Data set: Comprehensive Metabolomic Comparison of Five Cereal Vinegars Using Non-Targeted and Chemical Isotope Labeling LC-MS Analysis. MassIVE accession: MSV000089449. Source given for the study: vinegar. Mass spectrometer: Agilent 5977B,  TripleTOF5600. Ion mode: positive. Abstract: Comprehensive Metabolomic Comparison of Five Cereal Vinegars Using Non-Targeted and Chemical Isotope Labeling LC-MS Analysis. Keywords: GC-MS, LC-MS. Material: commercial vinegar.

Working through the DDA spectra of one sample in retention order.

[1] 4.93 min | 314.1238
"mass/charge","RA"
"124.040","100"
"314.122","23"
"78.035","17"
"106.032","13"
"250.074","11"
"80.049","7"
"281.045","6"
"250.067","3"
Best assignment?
Likely formula C14H19NO7 ([M+H]+, ion C14H20NO7+). (p = 0.91).
Possible structures for C14H19NO7 [M+H]+ (probability): CCOC1OC(COC(=O)c2cccnc2)C(O)C(O)C1O (in silico), p=0.17 | other, p=0.83
Fragment ions: 78.035 = C5H4N+ | 80.049 = C5H6N+ | 124.040 = C6H6NO2+ | 314.122 = precursor

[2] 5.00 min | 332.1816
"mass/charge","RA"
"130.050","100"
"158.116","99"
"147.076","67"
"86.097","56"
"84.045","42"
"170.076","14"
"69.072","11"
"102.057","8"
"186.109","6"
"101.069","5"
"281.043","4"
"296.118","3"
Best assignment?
Likely formula C14H25N3O6 ([M+H]+, ion C14H26N3O6+). (p = 0.96).
Fragment ions: 84.045 = C4H6NO+ | 86.097 = C5H12N+ | 130.050 = C5H8NO3+ | 147.076 = C5H11N2O3+

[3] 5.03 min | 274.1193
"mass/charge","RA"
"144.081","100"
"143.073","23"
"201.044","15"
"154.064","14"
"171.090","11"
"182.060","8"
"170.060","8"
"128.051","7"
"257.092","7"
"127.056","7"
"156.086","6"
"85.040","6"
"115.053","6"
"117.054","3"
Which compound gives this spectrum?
Likely formula C14H15N3O3 ([M+H]+, ion C14H16N3O3+). (p = 0.95).
Fragment ions: 85.040 = C3H5N2O+ | 143.073 = C10H9N+• | 144.081 = C10H10N+ | 154.064 = C11H8N+ | 170.060 = C11H8NO+ | 182.060 = C12H8NO+ | 257.092 = C14H13N2O3+

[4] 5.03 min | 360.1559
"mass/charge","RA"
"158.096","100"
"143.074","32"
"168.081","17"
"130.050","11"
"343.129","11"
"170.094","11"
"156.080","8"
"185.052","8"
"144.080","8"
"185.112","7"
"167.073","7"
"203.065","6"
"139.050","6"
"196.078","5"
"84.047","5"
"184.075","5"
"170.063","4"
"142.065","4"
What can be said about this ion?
Likely formula C18H21N3O5 ([M+H]+, ion C18H22N3O5+). Class: Carboxylic acids and derivatives. (p = 0.97).
Possible structures for C18H21N3O5 [M+H]+ (probability): CC1NC(C(=O)NC(CCC(=O)O)C(=O)O)Cc2c1[nH]c1ccccc21 (in silico), p=0.10 | other, p=0.90
Fragment ions: 130.050 = C5H8NO3+ | 139.050 = C6H7N2O2+ | 142.065 = C10H8N+ | 143.074 = C10H9N+• | 158.096 = C11H12N+ | 168.081 = C12H10N+ | 343.129 = C18H19N2O5+

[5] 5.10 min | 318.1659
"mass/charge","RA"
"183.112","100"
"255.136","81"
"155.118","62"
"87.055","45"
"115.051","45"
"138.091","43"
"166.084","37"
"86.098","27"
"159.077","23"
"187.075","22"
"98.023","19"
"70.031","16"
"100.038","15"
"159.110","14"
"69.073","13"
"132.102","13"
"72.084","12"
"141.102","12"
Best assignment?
Likely formula C13H23N3O6 ([M+H]+, ion C13H24N3O6+). (p = 0.92).
Fragment ions: 87.055 = C3H7N2O+ | 98.023 = C4H4NO2+ | 115.051 = C4H7N2O2+ | 132.102 = C6H14NO2+ | 138.091 = C8H12NO+ | 141.102 = C7H13N2O+ | 155.118 = C8H15N2O+ | 159.077 = C6H11N2O3+ | 183.112 = C9H15N2O2+

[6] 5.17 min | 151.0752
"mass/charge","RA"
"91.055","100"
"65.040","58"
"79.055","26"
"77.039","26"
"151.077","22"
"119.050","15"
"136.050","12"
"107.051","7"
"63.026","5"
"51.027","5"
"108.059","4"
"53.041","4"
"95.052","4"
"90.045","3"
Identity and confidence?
The ion is C9H11O2+. (p = 0.94).
Fragment ions: 77.039 = C6H5+ | 79.055 = C6H7+ | 91.055 = C7H7+ | 119.050 = C8H7O+ | 151.077 = precursor

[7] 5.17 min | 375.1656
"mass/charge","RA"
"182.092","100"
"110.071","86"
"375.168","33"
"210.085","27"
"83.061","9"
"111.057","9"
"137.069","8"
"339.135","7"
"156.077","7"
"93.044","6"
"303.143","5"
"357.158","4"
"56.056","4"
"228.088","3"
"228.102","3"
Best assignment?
Likely formula C18H22N4O5 ([M+H]+, ion C18H23N4O5+). Class: Polypeptides. (p = 0.97).
Possible structures for C18H22N4O5 [M+H]+ (probability): CC(O)C(=O)NC(Cc1cnc[nH]1)C(=O)NC(Cc1ccccc1)C(=O)O (in silico), p=0.16 | other, p=0.84
Fragment ions: 83.061 = C4H7N2+ | 93.044 = C5H5N2+ | 110.071 = C5H8N3+ | 156.077 = C6H10N3O2+ | 182.092 = C8H12N3O2+ | 357.158 = C18H21N4O4+ | 375.168 = precursor

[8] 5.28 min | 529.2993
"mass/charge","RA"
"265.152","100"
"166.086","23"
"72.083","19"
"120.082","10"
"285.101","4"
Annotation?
The ion is C28H41N4O6+. Class: Carboxylic acids and derivatives. (p = 0.99).
Fragment ions: 120.082 = C8H10N+ | 265.152 = C9H21N4O5+

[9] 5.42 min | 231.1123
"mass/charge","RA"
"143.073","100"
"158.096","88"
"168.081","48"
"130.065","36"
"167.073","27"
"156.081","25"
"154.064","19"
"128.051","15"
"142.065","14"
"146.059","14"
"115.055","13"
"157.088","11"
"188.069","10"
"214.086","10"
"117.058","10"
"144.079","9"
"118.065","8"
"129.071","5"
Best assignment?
Neutral formula C13H14N2O2 ([M+H]+); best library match Tetrahydroharman-3-carboxylic acid, SMILES c12ccccc1c1c([nH]2)C(C)NC(C(=O)O)C1.
Fragment ions: 115.055 = C9H7+ | 118.065 = C8H8N+ | 129.071 = C10H9+ | 130.065 = C9H8N+ indolylmethyl (quinolinium) | 142.065 = C10H8N+ | 143.073 = C10H9N+• | 156.081 = C11H10N+ | 158.096 = C11H12N+ | 167.073 = C12H9N+• | 168.081 = C12H10N+

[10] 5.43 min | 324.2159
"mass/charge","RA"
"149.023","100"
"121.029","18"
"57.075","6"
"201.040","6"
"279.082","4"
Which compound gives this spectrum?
The ion is C18H30NO4+. Class: Benzene and substituted derivatives. (p = 0.97).
Possible structures for C18H26O4 [M+NH4]+ (probability): Dipentyl phthalate, CCCCCOC(=O)c1ccccc1C(=O)OCCCCC, p=0.30 | other, p=0.70
Fragment ions: 121.029 = C7H5O2+ | 149.023 = C8H5O3+

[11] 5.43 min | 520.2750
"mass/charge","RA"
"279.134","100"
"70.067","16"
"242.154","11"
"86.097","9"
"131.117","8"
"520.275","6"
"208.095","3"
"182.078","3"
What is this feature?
The ion is C25H38N5O7+. (p = 1.00).
Fragment ions: 86.097 = C5H12N+ | 242.154 = C16H20NO+ | 279.134 = C14H19N2O4+ | 520.275 = precursor

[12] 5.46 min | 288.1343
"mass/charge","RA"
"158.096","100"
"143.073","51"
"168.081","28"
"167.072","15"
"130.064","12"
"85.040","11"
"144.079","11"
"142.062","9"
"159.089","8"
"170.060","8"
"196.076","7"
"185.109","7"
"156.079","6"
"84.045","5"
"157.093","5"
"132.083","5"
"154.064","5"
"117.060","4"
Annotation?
The ion is C15H18N3O3+. Class: Carboxylic acids and derivatives. (p = 0.99).
Fragment ions: 84.045 = C4H6NO+ | 85.040 = C3H5N2O+ | 143.073 = C10H9N+• | 158.096 = C11H12N+ | 167.072 = C12H9N+• | 168.081 = C12H10N+ | 170.060 = C11H8NO+ | 196.076 = C13H10NO+

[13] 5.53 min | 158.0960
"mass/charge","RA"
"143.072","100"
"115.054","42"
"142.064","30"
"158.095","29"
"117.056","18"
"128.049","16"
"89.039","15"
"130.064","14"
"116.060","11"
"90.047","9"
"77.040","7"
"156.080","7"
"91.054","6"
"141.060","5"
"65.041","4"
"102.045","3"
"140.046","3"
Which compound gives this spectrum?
The ion is C11H12N+. Possibly formed in the source. (p = 0.97).
Fragment ions: 89.039 = C7H5+ | 91.054 = C7H7+ | 115.054 = C9H7+ | 128.049 = C9H6N+ | 143.072 = C10H9N+•

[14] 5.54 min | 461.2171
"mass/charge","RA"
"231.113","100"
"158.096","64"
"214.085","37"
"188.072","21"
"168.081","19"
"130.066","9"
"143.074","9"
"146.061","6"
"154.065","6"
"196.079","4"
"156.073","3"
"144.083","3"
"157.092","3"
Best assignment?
The ion is C26H29N4O4+. (p = 1.00).
Fragment ions: 130.066 = C9H8N+ | 146.061 = C9H8NO+ | 154.065 = C11H8N+ | 158.096 = C11H12N+ | 168.081 = C12H10N+ | 188.072 = C11H10NO2+ | 214.085 = C11H10N4O+• | 231.113 = C13H15N2O2+

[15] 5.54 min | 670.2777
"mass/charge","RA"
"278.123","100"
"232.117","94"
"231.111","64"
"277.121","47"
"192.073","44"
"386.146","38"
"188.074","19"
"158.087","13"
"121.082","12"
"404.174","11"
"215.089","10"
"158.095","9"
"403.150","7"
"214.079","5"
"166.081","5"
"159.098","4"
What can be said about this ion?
Unknown.

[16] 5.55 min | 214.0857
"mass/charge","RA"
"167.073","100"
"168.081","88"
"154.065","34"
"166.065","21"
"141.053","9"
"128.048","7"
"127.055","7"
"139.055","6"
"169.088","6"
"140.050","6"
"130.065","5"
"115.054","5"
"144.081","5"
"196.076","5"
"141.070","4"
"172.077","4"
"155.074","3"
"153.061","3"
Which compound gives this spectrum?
The ion is C13H12NO2+. (p = 1.00).
Fragment ions: 115.054 = C9H7+ | 127.055 = C10H7+ | 130.065 = C9H8N+ | 139.055 = C11H7+ | 140.050 = C10H6N+ | 144.081 = C10H10N+ | 154.065 = C11H8N+ | 166.065 = C12H8N+ | 167.073 = C12H9N+• | 168.081 = C12H10N+ | 196.076 = C13H10NO+

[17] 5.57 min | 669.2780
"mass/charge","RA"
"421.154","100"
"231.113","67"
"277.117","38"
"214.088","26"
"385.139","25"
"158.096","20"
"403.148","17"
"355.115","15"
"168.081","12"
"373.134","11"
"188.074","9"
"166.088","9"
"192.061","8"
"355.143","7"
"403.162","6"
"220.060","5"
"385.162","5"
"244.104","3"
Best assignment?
Level 4: C36H39F3N2O7 | [M+H]+.
Fragment ions: 158.096 = C11H12N+ | 166.088 = C6H13FNO3+ | 168.081 = C12H10N+ | 220.060 = C11H10NO4+ | 277.117 = C12H16F3N2O2+ | 355.143 = C21H18F3N2+ | 373.134 = C23H18FN2O2+ | 421.154 = C25H20F3N2O+

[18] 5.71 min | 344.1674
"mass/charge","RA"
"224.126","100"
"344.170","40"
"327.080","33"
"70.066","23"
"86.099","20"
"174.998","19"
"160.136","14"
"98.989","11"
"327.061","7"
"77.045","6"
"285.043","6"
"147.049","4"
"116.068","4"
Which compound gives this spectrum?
Likely formula C14H27NO7 ([M+Na]+, ion C14H27NNaO7+). Class: Carboxylic acids and derivatives. This ion alone may not settle the call. (p = 0.91).
Fragment ions: 70.066 = C4H8N+ | 224.126 = C10H19NNaO3+ | 344.170 = precursor

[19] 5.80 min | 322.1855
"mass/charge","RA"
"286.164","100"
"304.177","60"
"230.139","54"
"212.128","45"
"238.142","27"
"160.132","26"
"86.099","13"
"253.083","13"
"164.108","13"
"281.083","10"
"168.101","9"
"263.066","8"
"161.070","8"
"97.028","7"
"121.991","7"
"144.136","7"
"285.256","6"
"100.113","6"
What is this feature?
Likely formula C14H27NO7 ([M+H]+, ion C14H28NO7+). Class: Carboxylic acids and derivatives. (p = 0.95).
Possible structures for C14H27NO7 [M+H]+ (probability): CCOC(=O)C(CC(C)C)NCC(=O)C(O)C(O)C(O)CO (in silico), p=0.10 | other, p=0.90
Fragment ions: 97.028 = C5H5O2+ | 100.113 = C6H14N+ | 168.101 = C9H14NO2+ | 212.128 = C11H18NO3+ | 230.139 = C11H20NO4+ | 286.164 = C14H24NO5+ | 304.177 = C14H26NO6+

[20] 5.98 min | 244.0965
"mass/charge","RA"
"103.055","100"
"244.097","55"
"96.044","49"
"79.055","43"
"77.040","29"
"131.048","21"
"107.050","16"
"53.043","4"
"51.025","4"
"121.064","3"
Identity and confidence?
The ion is C14H14NO3+. (p = 0.94).
Possible structures for C14H14NO3 [M]+ (probability): 2-(3-hydroxypyridin-1-ium-1-yl)-3-phenylpropanoate, O=C(O)C(Cc1ccccc1)[n+]1cccc(O)c1, p=0.30 | other, p=0.70
Fragment ions: 77.040 = C6H5+ | 79.055 = C6H7+ | 96.044 = C5H6NO+ | 103.055 = C8H7+ | 244.097 = precursor

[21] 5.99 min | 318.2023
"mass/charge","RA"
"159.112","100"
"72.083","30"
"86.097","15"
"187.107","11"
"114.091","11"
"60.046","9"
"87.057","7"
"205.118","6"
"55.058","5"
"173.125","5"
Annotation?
Likely formula C14H27N3O5 ([M+H]+, ion C14H28N3O5+). (p = 0.99).
Possible structures for C14H27N3O5 [M+H]+ (probability): Ser-Val-Leu, CC(C)CC(NC(=O)C(NC(=O)C(N)CO)C(C)C)C(=O)O, p=0.13 | Ser-Val-Ile, CCC(C)C(NC(=O)C(NC(=O)C(N)CO)C(C)C)C(=O)O, p=0.12 | other, p=0.75
Fragment ions: 86.097 = C5H12N+ | 114.091 = C6H12NO+ | 159.112 = C7H15N2O2+ | 205.118 = C8H17N2O4+

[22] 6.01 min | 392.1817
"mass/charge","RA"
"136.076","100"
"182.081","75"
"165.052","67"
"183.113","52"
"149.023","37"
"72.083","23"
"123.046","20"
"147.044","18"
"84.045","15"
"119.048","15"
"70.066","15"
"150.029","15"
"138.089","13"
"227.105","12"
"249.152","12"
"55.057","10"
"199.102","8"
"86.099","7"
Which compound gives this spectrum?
The ion is C19H26N3O6+. (p = 0.91).
Fragment ions: 70.066 = C4H8N+ | 84.045 = C4H6NO+ | 119.048 = C8H7O+ | 136.076 = C8H10NO+ | 147.044 = C9H7O2+ | 149.023 = C8H5O3+ | 182.081 = C9H12NO3+ | 183.113 = C9H15N2O2+ | 227.105 = C13H13N3O+• | 249.152 = C18H19N+•

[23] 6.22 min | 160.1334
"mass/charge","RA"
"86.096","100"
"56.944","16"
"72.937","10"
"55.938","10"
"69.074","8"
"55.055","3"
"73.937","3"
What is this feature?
The ion is C8H18NO2+. Class: Carboxylic acids and derivatives. (p = 1.00).
Fragment ions: 86.096 = C5H12N+

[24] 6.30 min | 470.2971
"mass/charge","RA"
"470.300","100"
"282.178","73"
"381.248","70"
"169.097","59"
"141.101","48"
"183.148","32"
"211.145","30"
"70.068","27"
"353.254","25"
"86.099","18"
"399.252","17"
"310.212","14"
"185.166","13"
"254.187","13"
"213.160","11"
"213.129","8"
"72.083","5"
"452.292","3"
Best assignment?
Likely formula C22H39N5O6 ([M+H]+, ion C22H40N5O6+). Class: Polypeptides. (p = 0.99).
Fragment ions: 169.097 = C8H13N2O2+ | 185.166 = C10H21N2O+ | 211.145 = C11H19N2O2+ | 213.160 = C11H21N2O2+ | 254.187 = C13H24N3O2+ | 282.178 = C9H24N5O5+ | 310.212 = C16H28N3O3+ | 353.254 = C18H33N4O3+ | 399.252 = C20H35N2O6+ | 470.300 = precursor

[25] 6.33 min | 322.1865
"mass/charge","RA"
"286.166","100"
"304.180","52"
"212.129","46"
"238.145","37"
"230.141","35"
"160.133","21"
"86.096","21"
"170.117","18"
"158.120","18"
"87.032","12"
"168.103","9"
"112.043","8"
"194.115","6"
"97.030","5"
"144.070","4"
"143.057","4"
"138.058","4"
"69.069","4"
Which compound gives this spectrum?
The ion is C14H28NO7+. Class: Carboxylic acids and derivatives. (p = 1.00).
Fragment ions: 69.069 = C5H9+ | 86.096 = C5H12N+ | 160.133 = C8H18NO2+ | 170.117 = C9H16NO2+ | 212.129 = C11H18NO3+ | 238.145 = C13H20NO3+ | 286.166 = C14H24NO5+

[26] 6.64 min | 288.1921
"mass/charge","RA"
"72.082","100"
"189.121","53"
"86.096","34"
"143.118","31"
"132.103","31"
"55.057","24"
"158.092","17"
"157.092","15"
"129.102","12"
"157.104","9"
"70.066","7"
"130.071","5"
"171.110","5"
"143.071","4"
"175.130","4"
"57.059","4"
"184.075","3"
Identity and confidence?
Likely formula C13H25N3O4 ([M+H]+, ion C13H26N3O4+). Class: Polypeptides. (p = 0.96).
Possible structures for C13H25N3O4 [M+H]+ (probability): Val-Gly-Ile, CCC(C)C(NC(=O)CNC(=O)C(N)C(C)C)C(=O)O, p=0.25 | Val-Gly-Leu, CC(C)CC(NC(=O)CNC(=O)C(N)C(C)C)C(=O)O, p=0.09 | other, p=0.66
Fragment ions: 72.082 = C4H10N+ | 86.096 = C5H12N+ | 129.102 = C6H13N2O+ | 132.103 = C6H14NO2+ | 143.071 = C7H11O3+ | 143.118 = C7H15N2O+ | 158.092 = C6H12N3O2+

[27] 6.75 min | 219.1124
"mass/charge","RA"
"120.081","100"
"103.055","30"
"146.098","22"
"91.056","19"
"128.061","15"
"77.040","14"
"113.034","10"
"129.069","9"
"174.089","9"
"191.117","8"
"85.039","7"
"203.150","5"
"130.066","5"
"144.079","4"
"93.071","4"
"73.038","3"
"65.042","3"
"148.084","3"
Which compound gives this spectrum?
Likely formula C12H14N2O2 ([M+H]+, ion C12H15N2O2+). Class: Carboxylic acids and derivatives. (p = 0.96).
Possible structures for C12H14N2O2 [M+H]+ (probability): Cyclo(L-Phe-Ala), CC1NC(=O)C(Cc2ccccc2)NC1=O, p=0.45 | other, p=0.55
Fragment ions: 77.040 = C6H5+ | 85.039 = C3H5N2O+ | 93.071 = C7H9+ | 103.055 = C8H7+ | 113.034 = C4H5N2O2+ | 120.081 = C8H10N+

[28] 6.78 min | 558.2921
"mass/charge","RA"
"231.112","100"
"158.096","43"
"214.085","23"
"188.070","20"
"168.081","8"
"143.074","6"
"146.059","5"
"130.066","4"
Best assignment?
Unknown.

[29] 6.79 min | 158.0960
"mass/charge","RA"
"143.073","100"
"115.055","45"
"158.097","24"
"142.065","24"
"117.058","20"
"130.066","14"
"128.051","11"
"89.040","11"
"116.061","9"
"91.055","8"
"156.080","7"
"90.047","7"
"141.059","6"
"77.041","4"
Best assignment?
The ion is C11H12N+. Possibly formed in the source. (p = 1.00).
Fragment ions: 91.055 = C7H7+ | 115.055 = C9H7+ | 117.058 = C8H7N+• | 130.066 = C9H8N+ | 142.065 = C10H8N+ | 143.073 = C10H9N+• | 158.097 = precursor
